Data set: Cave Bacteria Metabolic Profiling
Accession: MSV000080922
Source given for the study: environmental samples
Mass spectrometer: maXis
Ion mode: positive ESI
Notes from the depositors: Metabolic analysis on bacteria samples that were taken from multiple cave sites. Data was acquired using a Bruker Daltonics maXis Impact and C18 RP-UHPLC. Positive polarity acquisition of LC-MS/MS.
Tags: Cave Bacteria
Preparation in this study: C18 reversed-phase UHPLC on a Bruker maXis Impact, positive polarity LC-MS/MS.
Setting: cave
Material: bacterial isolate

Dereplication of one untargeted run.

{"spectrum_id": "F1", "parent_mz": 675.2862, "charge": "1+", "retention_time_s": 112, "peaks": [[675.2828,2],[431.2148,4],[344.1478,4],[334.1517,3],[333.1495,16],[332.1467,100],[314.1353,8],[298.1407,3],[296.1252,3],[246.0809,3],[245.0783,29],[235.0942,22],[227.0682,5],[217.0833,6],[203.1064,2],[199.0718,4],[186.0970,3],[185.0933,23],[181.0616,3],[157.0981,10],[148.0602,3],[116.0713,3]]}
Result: C27H43N6O14+; most likely C27H42N6O14 as [M+H]+. No structure assigned. Likely class: Polypeptides. Confidence 0.99.
Fragment ions: 675.2828: precursor | 185.0933: C8H13N2O3+ | 157.0981: C7H13N2O2+

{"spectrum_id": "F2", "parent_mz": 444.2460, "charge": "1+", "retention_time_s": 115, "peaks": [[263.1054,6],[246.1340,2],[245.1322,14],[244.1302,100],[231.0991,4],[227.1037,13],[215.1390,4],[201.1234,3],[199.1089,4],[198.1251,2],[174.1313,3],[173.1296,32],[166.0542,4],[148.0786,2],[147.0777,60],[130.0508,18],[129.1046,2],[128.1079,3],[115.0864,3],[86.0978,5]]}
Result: C19H34N5O7+; most likely C19H33N5O7 as [M+H]+. No structure assigned. Confidence 0.99.
Fragment ions: 244.1302: C10H18N3O4+ | 227.1037: C10H15N2O4+ | 199.1089: C9H15N2O3+ | 173.1296: C8H17N2O2+ | 147.0777: C5H11N2O3+ | 130.0508: C5H8NO3+ | 86.0978: C5H12N+
Chance of each structure for C19H33N5O7 [M+H]+: CCC(C)C(NC(=O)C(N)CO)C(=O)N1CCCC1C(=O)NC(CCC(N)=O)C(=O)O (in silico), p=13% | CC(C)CC(NC(=O)C(N)CO)C(=O)N1CCCC1C(=O)NC(CCC(N)=O)C(=O)O (in silico), p=6% | not listed, p=81%

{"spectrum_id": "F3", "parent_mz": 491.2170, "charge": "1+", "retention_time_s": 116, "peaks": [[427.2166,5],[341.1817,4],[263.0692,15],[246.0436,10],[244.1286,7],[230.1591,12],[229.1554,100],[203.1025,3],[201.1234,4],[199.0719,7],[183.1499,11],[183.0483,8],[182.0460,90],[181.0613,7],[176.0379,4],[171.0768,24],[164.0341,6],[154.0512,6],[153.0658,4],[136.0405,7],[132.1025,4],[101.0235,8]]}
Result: C20H35N4O8S+; most likely C20H34N4O8S as [M+H]+. No structure assigned. Likely class: Polypeptides. Confidence 0.98.
Fragment ions: 427.2166: C19H31N4O7+ loss of CH4OS | 246.0436: C9H12NO5S+ | 244.1286: C10H18N3O4+ | 229.1554: C11H21N2O3+ | 199.0719: C8H11N2O4+ | 183.1499: C10H19N2O+ | 182.0460: C8H8NO4+ | 181.0613: C8H9N2O3+ | 176.0379: C6H10NO3S+ | 171.0768: C7H11N2O3+ | 164.0341: C8H6NO3+ | 154.0512: C7H8NO3+ | 153.0658: C7H9N2O2+ | 136.0405: C7H6NO2+ | 101.0235: C4H5O3+

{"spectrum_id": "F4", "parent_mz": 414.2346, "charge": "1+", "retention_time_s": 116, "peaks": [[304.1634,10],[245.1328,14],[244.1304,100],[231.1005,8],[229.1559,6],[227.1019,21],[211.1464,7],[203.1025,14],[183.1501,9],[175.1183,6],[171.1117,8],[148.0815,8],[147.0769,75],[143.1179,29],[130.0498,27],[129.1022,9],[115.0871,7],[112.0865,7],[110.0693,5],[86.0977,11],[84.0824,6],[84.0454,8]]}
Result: C18H32N5O6+; most likely C18H31N5O6 as [M+H]+. No structure assigned. Likely class: Polypeptides. Confidence 0.92.
Fragment ions: 244.1304: C10H18N3O4+ | 231.1005: C9H15N2O5+ | 229.1559: C11H21N2O3+ | 227.1019: C10H15N2O4+ | 203.1025: C8H15N2O4+ | 183.1501: C10H19N2O+ | 175.1183: C6H15N4O2+ | 147.0769: C5H11N2O3+ | 143.1179: C7H15N2O+ | 130.0498: C5H8NO3+ | 129.1022: C6H13N2O+ | 115.0871: C5H11N2O+ | 112.0865: C5H10N3+ | 86.0977: C5H12N+ | 84.0824: C5H10N+ | 84.0454: C4H6NO+

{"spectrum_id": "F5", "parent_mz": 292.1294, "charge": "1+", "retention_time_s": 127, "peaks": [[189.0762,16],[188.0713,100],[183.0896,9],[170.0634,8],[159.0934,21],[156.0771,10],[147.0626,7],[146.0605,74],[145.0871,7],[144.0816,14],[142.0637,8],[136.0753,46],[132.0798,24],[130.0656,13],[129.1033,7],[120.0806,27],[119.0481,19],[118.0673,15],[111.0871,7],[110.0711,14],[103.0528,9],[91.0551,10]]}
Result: Ion formula C14H18N3O4+; adduct and structure open. Likely class: Carboxylic acids and derivatives. Confidence 0.99.
Fragment ions: 188.0713: C11H10NO2+ | 159.0934: C10H11N2+ | 156.0771: C6H10N3O2+ | 146.0605: C9H8NO+ | 145.0871: C7H13O3+ | 144.0816: C10H10N+ | 142.0637: C10H8N+ | 136.0753: C8H10NO+ | 132.0798: C9H10N+ | 130.0656: C9H8N+ | 129.1033: C6H13N2O+ | 120.0806: C8H10N+ | 119.0481: C8H7O+ | 110.0711: C5H8N3+ | 103.0528: C8H7+ | 91.0551: C7H7+
Chance of each structure for C14H17N3O4 [M+H]+: NC(CO)C(=O)NC(Cc1c[nH]c2ccccc12)C(=O)O, p=30% | Trp-Ser, NC(Cc1c[nH]c2ccccc12)C(=O)NC(CO)C(=O)O, p=3% | not listed, p=67%

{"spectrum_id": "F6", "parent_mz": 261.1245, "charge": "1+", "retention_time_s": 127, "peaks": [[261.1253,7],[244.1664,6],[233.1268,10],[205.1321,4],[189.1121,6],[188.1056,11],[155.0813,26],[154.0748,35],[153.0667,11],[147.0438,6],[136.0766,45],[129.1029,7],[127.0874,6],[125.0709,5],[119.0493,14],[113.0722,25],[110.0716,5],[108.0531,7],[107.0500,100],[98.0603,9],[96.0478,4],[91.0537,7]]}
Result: Tentative: cyclo(tyrosyl-prolyl) (C14H16N2O3, [M+H]+), O=C1C(Cc2ccc(O)cc2)N=C(O)C2CCCN12, or a close isomer. (Organic acids and derivatives > Carboxylic acids and derivatives).
Fragment ions: 261.1253: precursor | 233.1268: C13H17N2O2+ loss of CO | 188.1056: C12H14NO+ loss of C2H3NO2 | 155.0813: C7H11N2O2+ | 153.0667: C7H9N2O2+ | 147.0438: C9H7O2+ | 136.0766: C8H10NO+ | 127.0874: C6H11N2O+ | 125.0709: C6H9N2O+ | 119.0493: C8H7O+ | 113.0722: C5H9N2O+ | 107.0500: C7H7O+ | 98.0603: C5H8NO+ | 91.0537: C7H7+

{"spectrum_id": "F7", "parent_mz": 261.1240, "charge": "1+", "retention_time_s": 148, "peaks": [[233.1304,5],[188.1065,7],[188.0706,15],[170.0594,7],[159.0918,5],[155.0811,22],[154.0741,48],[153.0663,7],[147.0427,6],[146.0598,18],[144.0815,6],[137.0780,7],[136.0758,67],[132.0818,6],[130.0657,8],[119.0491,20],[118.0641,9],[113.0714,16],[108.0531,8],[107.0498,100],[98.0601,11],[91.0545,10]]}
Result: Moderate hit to cyclo(tyrosyl-prolyl), O=C1C(Cc2ccc(O)cc2)N=C(O)C2CCCN12; C14H16N2O3 as [M+H]+. The formula is firmer than the structure. Belongs to Carboxylic acids and derivatives.
Fragment ions: 233.1304: C13H17N2O2+ loss of CO | 188.1065: C12H14NO+ loss of C2H3NO2 | 155.0811: C7H11N2O2+ | 153.0663: C7H9N2O2+ | 147.0427: C9H7O2+ | 136.0758: C8H10NO+ | 119.0491: C8H7O+ | 118.0641: C8H8N+ | 113.0714: C5H9N2O+ | 107.0498: C7H7O+ | 98.0601: C5H8NO+ | 91.0545: C7H7+

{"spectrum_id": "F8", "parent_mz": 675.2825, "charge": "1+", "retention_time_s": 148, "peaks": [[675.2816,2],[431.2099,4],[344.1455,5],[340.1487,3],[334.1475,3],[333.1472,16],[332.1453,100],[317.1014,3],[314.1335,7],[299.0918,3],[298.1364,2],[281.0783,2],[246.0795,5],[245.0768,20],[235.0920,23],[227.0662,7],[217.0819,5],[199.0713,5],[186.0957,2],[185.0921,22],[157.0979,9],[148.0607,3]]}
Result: C27H43N6O14+; most likely C27H42N6O14 as [M+H]+. No structure assigned. Likely class: Polypeptides. Confidence 0.98.
Fragment ions: 675.2816: precursor | 185.0921: C8H13N2O3+ | 157.0979: C7H13N2O2+

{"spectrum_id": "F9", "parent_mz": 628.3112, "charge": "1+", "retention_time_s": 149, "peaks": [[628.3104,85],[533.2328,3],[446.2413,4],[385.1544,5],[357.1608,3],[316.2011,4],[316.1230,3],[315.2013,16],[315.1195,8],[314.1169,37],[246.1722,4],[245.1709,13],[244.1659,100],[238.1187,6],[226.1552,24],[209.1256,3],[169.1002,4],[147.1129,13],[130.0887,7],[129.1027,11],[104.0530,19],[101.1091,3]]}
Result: C27H46N7O8S+; most likely C27H45N7O8S as [M+H]+. No structure assigned. Likely class: Polypeptides. Confidence 0.94.
Fragment ions: 628.3104: precursor | 244.1659: C11H22N3O3+ | 238.1187: C11H16N3O3+ | 226.1552: C11H20N3O2+ | 147.1129: C6H15N2O2+ | 129.1027: C6H13N2O+ | 104.0530: C4H10NS+
Chance of each structure for C27H45N7O8S [M+H]+: CSCCC(NC(=O)C(C)NC(=O)C1CCC(=O)N1)C(=O)NC(C)C(=O)N1CCCC1C(=O)NC(CCCCN)C(=O)O (in silico), p=20% | not listed, p=80%

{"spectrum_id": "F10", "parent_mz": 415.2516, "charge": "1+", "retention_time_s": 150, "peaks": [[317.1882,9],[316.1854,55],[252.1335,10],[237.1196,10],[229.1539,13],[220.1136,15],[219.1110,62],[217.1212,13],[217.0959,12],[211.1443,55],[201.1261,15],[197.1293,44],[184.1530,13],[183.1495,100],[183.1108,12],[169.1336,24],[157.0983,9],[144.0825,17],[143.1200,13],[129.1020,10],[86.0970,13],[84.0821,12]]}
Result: C19H35N4O6+; most likely C19H34N4O6 as [M+H]+. No structure assigned. Likely class: Polypeptides. Confidence 0.96.
Fragment ions: 316.1854: C14H26N3O5+ loss of C5H9NO | 252.1335: C12H18N3O3+ | 237.1196: C7H17N4O5+ | 229.1539: C11H21N2O3+ | 217.1212: C14H17O2+ | 211.1443: C11H19N2O2+ | 197.1293: C10H17N2O2+ | 183.1495: C10H19N2O+ | 169.1336: C9H17N2O+ | 157.0983: C7H13N2O2+ | 144.0825: C10H10N+ | 129.1020: C6H13N2O+ | 86.0970: C5H12N+ | 84.0821: C5H10N+

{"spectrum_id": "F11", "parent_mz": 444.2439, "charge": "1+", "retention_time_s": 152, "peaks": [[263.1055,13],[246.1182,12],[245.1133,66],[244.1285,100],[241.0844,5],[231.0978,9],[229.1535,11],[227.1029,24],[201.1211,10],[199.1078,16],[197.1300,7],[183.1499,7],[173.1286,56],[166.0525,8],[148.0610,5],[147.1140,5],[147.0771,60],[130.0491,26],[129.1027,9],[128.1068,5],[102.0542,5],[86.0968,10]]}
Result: C19H34N5O7+; most likely C19H33N5O7 as [M+H]+. No structure assigned. Confidence 0.96.
Fragment ions: 245.1133: C10H17N2O5+ | 244.1285: C10H18N3O4+ | 231.0978: C9H15N2O5+ | 229.1535: C11H21N2O3+ | 227.1029: C10H15N2O4+ | 199.1078: C9H15N2O3+ | 197.1300: C10H17N2O2+ | 183.1499: C10H19N2O+ | 173.1286: C8H17N2O2+ | 147.1140: C6H15N2O2+ | 147.0771: C5H11N2O3+ | 130.0491: C5H8NO3+ | 129.1027: C6H13N2O+ | 128.1068: C7H14NO+ | 102.0542: C4H8NO2+ | 86.0968: C5H12N+

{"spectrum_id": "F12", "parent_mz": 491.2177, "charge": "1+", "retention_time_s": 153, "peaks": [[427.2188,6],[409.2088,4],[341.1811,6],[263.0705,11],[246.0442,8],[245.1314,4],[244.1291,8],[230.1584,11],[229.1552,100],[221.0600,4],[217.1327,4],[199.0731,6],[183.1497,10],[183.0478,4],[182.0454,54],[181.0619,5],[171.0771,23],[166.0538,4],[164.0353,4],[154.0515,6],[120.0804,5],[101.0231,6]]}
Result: C20H35N4O8S+; most likely C20H34N4O8S as [M+H]+. No structure assigned. Likely class: Polypeptides. Confidence 0.97.
Fragment ions: 246.0442: C9H12NO5S+ | 244.1291: C10H18N3O4+ | 229.1552: C11H21N2O3+ | 183.1497: C10H19N2O+ | 182.0454: C8H8NO4+ | 181.0619: C8H9N2O3+ | 171.0771: C7H11N2O3+ | 166.0538: C5H12NO3S+ | 164.0353: C8H6NO3+ | 120.0804: C8H10N+ | 101.0231: C4H5O3+

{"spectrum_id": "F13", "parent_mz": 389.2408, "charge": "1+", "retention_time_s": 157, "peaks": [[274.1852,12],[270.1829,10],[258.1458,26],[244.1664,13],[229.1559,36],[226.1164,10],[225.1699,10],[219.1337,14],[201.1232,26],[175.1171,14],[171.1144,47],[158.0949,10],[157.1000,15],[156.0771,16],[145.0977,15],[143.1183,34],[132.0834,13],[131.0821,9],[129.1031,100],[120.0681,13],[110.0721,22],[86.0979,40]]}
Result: C17H33N4O6+; most likely C17H32N4O6 as [M+H]+. No structure assigned. Likely class: Polypeptides. Confidence 0.94.
Fragment ions: 270.1829: C13H24N3O3+ | 258.1458: C11H20N3O4+ | 244.1664: C11H22N3O3+ | 229.1559: C11H21N2O3+ | 225.1699: C11H21N4O+ | 219.1337: C9H19N2O4+ | 201.1232: C9H17N2O3+ | 175.1171: C6H15N4O2+ | 171.1144: C8H15N2O2+ | 158.0949: C11H12N+ | 157.1000: C12H13+ | 156.0771: C6H10N3O2+ | 145.0977: C6H13N2O2+ | 143.1183: C7H15N2O+ | 131.0821: C5H11N2O2+ | 129.1031: C6H13N2O+ | 110.0721: C5H8N3+ | 86.0979: C5H12N+
Chance of each structure for C17H32N4O6 [M+H]+: CC(C)CC(N)C(=O)NCC(=O)NC(C(=O)NC(C(=O)O)C(C)O)C(C)C (in silico), p=7% | CCC(C)C(N)C(=O)NCC(=O)NC(C(=O)NC(C(=O)O)C(C)O)C(C)C (in silico), p=6% | not listed, p=87%

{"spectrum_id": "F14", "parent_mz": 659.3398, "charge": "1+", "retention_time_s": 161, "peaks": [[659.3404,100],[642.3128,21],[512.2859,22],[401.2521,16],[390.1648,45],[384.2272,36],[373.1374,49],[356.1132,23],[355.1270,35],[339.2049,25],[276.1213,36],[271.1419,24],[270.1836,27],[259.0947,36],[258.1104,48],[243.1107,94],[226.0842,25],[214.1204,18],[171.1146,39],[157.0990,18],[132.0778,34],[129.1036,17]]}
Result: C27H47N8O11+; most likely C27H46N8O11 as [M+H]+. No structure assigned. Likely class: Polypeptides. Confidence 0.97.
Fragment ions: 659.3404: precursor | 642.3128: C27H44N7O11+ loss of NH3 | 373.1374: C14H21N4O8+ | 171.1146: C8H15N2O2+ | 157.0990: C7H13N2O2+ | 132.0778: C4H10N3O2+ | 129.1036: C6H13N2O+

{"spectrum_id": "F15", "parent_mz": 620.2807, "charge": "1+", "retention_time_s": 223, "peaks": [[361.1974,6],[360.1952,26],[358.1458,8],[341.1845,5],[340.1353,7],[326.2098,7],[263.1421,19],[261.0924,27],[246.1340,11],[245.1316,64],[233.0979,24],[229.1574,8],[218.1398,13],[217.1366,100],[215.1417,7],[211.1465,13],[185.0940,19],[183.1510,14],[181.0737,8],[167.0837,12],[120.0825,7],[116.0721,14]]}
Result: C29H42N5O8S+; most likely C29H41N5O8S as [M+H]+. No structure assigned. Likely class: Polypeptides. Confidence 0.95.
Fragment ions: 217.1366: C10H21N2OS+ | 185.0940: C8H13N2O3+ | 183.1510: C10H19N2O+ | 116.0721: C5H10NO2+
Chance of each structure for C29H41N5O8S [M+H]+: CSCCC(NC(=O)C(N)CCC(=O)O)C(=O)N1CCCC1C(=O)NC(Cc1ccccc1)C(=O)N1CCCC1C(=O)O (in silico), p=23% | not listed, p=77%

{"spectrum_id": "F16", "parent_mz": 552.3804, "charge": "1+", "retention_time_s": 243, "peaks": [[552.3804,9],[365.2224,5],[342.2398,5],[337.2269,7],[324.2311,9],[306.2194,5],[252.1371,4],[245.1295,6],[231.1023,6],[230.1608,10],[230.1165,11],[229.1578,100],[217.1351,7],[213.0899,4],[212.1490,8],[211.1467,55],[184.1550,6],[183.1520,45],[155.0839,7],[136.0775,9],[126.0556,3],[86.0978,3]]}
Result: C28H50N5O6+; most likely C28H49N5O6 as [M+H]+. No structure assigned. Confidence 0.90.
Fragment ions: 552.3804: precursor | 365.2224: C18H29N4O4+ | 337.2269: C17H29N4O3+ | 324.2311: C17H30N3O3+ | 306.2194: C17H28N3O2+ | 245.1295: C14H17N2O2+ | 231.1023: C14H15O3+ | 230.1165: C14H16NO2+ | 229.1578: C16H21O+ | 217.1351: C13H17N2O+ | 155.0839: C12H11+ | 136.0775: C8H10NO+
Chance of each structure for C28H49N5O6 [M+H]+: CC(C)CC(N)C(=O)N1CCCC1C(=O)NC(CC(C)C)C(=O)N1CCCC1C(=O)NC(CC(C)C)C(=O)O, p=11% | CCC(C)C(N)C(=O)N1CCCC1C(=O)NC(C(=O)N1CCCC1C(=O)NC(C(=O)O)C(C)CC)C(C)CC (in silico), p=4% | not listed, p=85%

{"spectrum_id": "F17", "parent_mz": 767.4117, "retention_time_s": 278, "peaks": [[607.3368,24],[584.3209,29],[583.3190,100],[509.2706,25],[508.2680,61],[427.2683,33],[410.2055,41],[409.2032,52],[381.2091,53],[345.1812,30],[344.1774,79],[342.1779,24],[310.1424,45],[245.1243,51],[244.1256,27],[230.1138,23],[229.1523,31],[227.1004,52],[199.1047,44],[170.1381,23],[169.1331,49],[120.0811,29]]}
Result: Unknown.

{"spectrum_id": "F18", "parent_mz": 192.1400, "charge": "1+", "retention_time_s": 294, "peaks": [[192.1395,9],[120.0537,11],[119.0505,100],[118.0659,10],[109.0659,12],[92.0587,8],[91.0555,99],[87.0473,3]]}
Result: Ion formula C12H18NO+; adduct and structure open. Likely class: Benzene and substituted derivatives. Confidence 1.00.
Fragment ions: 192.1395: precursor | 119.0505: C8H7O+ loss of C4H11N | 118.0659: C8H8N+ loss of C4H10O | 109.0659: C7H9O+ loss of C5H9N | 91.0555: C7H7+

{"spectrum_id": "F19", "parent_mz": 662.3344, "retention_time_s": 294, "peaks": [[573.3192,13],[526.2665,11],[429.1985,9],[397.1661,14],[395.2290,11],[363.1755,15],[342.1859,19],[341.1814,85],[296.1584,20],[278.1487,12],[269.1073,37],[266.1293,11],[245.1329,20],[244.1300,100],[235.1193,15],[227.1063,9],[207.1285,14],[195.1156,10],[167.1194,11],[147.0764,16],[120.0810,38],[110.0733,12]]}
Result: Not annotated.

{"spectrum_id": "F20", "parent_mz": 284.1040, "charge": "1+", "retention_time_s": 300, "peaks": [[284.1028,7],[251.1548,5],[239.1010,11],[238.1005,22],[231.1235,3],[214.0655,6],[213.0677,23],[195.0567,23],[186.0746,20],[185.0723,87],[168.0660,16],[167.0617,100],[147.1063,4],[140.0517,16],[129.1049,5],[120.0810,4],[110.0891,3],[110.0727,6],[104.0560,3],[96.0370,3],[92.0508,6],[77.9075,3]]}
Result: C15H14N3O3+; most likely C15H13N3O3 as [M+H]+. No structure assigned. Likely class: Indoles and derivatives. Confidence 0.97.
Fragment ions: 284.1028: precursor | 213.0677: C12H9N2O2+ loss of C3H5NO | 195.0567: C12H7N2O+ loss of C3H7NO2 | 185.0723: C11H9N2O+ loss of C4H5NO2 | 167.0617: C11H7N2+ | 120.0810: C8H10N+ | 92.0508: C6H6N+
Chance of each structure for C15H13N3O3 [M+H]+: 2-(9H-pyrido[3,4-b]indole-3-carbonylamino)propanoic acid, CC(NC(=O)c1cc2c(cn1)[nH]c1ccccc12)C(=O)O, p=51% | CC(NC(=O)c1nccc2c1[nH]c1ccccc12)C(=O)O (in silico), p=8% | not listed, p=41%

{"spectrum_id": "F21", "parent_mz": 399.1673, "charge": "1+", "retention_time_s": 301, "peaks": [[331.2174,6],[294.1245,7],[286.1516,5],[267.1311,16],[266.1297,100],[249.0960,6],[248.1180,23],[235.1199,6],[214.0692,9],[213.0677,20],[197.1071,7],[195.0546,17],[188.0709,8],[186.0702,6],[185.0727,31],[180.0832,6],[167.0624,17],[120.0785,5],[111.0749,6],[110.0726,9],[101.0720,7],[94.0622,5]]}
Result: C20H23N4O5+; most likely C20H22N4O5 as [M+H]+. No structure assigned. Confidence 0.92.
Fragment ions: 294.1245: C17H16N3O2+ | 266.1297: C16H16N3O+ | 249.0960: C11H13N4O3+ | 248.1180: C16H14N3+ | 235.1199: C11H15N4O2+ | 197.1071: C13H13N2+ | 195.0546: C12H7N2O+ | 188.0709: C11H10NO2+ | 185.0727: C11H9N2O+ | 167.0624: C11H7N2+ | 101.0720: C4H9N2O+
Chance of each structure for C20H22N4O5 [M+H]+: CC(C)C(NC(=O)c1cc2c(cn1)[nH]c1ccccc12)C(=O)NC(CO)C(=O)O (in silico), p=20% | not listed, p=80%

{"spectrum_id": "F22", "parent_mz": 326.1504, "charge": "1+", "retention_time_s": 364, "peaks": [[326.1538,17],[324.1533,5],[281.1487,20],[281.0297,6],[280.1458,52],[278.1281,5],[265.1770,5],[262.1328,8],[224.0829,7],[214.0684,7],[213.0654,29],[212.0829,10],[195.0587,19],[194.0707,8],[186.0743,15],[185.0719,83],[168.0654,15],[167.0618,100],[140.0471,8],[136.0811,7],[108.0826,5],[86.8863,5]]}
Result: C18H20N3O3+; most likely C18H19N3O3 as [M+H]+. No structure assigned. Confidence 0.95.
Fragment ions: 326.1538: precursor | 280.1458: C17H18N3O+ loss of CH2O2 | 278.1281: C17H16N3O+ loss of CH4O2 | 262.1328: C17H16N3+ loss of CH2O2 + H2O | 224.0829: C13H10N3O+ | 213.0654: C12H9N2O2+ | 212.0829: C12H10N3O+ | 194.0707: C12H8N3+ | 185.0719: C11H9N2O+ | 167.0618: C11H7N2+ | 108.0826: C7H10N+
Chance of each structure for C18H19N3O3 [M+H]+: CC(C)CC(NC(=O)c1cc2c(cn1)[nH]c1ccccc12)C(=O)O, p=51% | CCC(C)C(NC(=O)c1cc2c(cn1)[nH]c1ccccc12)C(=O)O, p=7% | not listed, p=42%

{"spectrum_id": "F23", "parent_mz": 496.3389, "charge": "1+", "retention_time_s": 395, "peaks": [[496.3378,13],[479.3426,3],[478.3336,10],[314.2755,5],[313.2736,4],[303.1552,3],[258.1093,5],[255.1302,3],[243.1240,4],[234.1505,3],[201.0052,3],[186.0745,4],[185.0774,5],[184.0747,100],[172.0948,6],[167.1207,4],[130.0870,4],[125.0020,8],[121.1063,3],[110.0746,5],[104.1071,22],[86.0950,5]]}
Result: lysophosphatidylcholine; LPC 16:0; C24H50NO7P; [M+H]+. The spectrum gives chain length, not branching or attachment site.
Fragment ions: 496.3378: precursor | 478.3336: C24H49NO6P+ loss of H2O | 313.2736: C19H37O3+ | 258.1093: C8H21NO6P+ | 186.0745: C8H12NO4+ | 104.1071: C5H14NO+ | 86.0950: C5H12N+

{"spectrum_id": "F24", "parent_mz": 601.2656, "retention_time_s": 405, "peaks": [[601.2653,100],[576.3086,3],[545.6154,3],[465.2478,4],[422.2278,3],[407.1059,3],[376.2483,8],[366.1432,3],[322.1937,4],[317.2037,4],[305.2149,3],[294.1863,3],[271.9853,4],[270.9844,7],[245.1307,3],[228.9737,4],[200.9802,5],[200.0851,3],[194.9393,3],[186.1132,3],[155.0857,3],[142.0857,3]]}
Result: Unassigned.

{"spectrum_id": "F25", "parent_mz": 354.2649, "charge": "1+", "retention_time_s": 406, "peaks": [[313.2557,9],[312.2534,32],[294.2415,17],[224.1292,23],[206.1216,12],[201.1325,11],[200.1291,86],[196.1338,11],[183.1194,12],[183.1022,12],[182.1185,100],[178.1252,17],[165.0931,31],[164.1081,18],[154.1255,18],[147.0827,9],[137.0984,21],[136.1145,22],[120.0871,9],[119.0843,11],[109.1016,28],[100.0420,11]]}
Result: Ion formula C20H36NO4+; adduct and structure open. Confidence 1.00.
Fragment ions: 312.2534: C18H34NO3+ loss of C2H2O | 294.2415: C18H32NO2+ loss of C2H4O2 | 224.1292: C12H18NO3+ | 200.1291: C10H18NO3+ | 196.1338: C11H18NO2+ | 183.1022: C10H15O3+ | 182.1185: C10H16NO2+ | 164.1081: C10H14NO+ | 119.0843: C9H11+ | 109.1016: C8H13+
